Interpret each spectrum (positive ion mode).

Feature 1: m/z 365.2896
59.050,100 C3H7O+ / 57.070,14 C4H9+ / 115.112,11 C7H15O+ / 173.154,7 C10H21O2+ / 117.091,6 C6H13O2+ / 138.055,2 / 356.865,2.
-> Ion C19H41O6+, likely [M+H]+ of C19H40O6; structure open. Class: Organooxygen compounds. (p = 0.98). tR 5.6 min.
Ranked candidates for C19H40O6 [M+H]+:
0.08 5,8,11,14-tetramethyl-4,7,10,13,16-pentaoxaicosan-2-ol, CCCCOCC(C)OCC(C)OCC(C)OCC(C)OCC(C)O
0.06 CCCCOC(C)COC(C)COC(C)COC(C)COC(C)CO
0.86 not listed

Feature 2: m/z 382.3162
59.050,100 C3H7O+ / 173.154,19 C10H21O2+ / 57.070,14 C4H9+ / 115.112,13 C7H15O+ / 117.091,5 C6H13O2+ / 126.877,3 / 95.917,3 / 97.901,3.
-> Ion C19H44NO6+, likely [M+NH4]+ of C19H40O6; structure open. Class: Organooxygen compounds. (p = 0.98). tR 5.6 min.
Ranked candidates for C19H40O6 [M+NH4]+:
0.21 5,8,11,14-tetramethyl-4,7,10,13,16-pentaoxaicosan-2-ol, CCCCOCC(C)OCC(C)OCC(C)OCC(C)OCC(C)O
0.10 CCCCOC(C)COC(C)COC(C)COC(C)COC(C)CO
0.06 CC(C)COC(C)COC(C)COC(C)COC(C)COC(C)CO
0.63 not listed

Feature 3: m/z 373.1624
373.163,100 precursor / 129.070,30 C10H9+ / 171.117,26 C13H15+ / 313.141,26 C17H22NaO4+ loss of C2H4O2 / 91.054,10 C7H7+ / 301.982,8 / 67.055,7 C5H7+ / 334.268,6 / 236.225,6 / 129.901,6 / 201.165,6 / 193.227,5 / 197.024,5.
-> Ion C19H26NaO6+, likely [M+Na]+ of C19H26O6; structure open. (p = 0.94). tR 5.7 min.

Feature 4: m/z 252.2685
252.269,100 precursor / 56.050,50 C3H6N+ / 67.055,22 C5H7+ / 95.086,19 C7H11+ / 81.070,18 C6H9+ / 109.101,5 C8H13+ / 69.070,4 C5H9+ / 55.055,3 C4H7+ / 115.964,3 / 100.956,2 / 83.086,2 C6H11+ / 239.190,2 / 197.190,2.
-> Ion formula C17H34N+; adduct and structure open. (p = 0.99). tR 5.9 min.

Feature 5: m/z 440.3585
59.050,100 C3H7O+ / 173.154,19 C10H21O2+ / 115.112,16 C7H15O+ / 57.070,12 C4H9+ / 117.091,9 C6H13O2+ / 101.096,1 / 175.134,1.
-> Ion C22H50NO7+, likely [M+NH4]+ of C22H46O7; structure open. Class: Organooxygen compounds. (p = 0.99). tR 6.0 min.
Ranked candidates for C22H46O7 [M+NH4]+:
0.44 CCCCOCC(C)OCC(C)OCC(C)OCC(C)OCC(C)OCC(C)O
0.14 CCCCOC(C)COC(C)COC(C)COC(C)COC(C)COC(C)CO
0.05 CC(C)COC(C)COC(C)COC(C)COC(C)COC(C)COC(C)CO
0.37 not listed

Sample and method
Source: Mus musculus
Acquired on: Q Exactive
Study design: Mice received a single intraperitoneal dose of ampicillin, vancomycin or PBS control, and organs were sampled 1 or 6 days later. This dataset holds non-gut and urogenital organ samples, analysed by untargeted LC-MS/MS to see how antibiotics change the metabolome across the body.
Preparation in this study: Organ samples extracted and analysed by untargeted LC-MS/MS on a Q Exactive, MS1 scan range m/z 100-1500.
Sex: female
Data set: ABX 3D Mouse Plates 22-28
Accession: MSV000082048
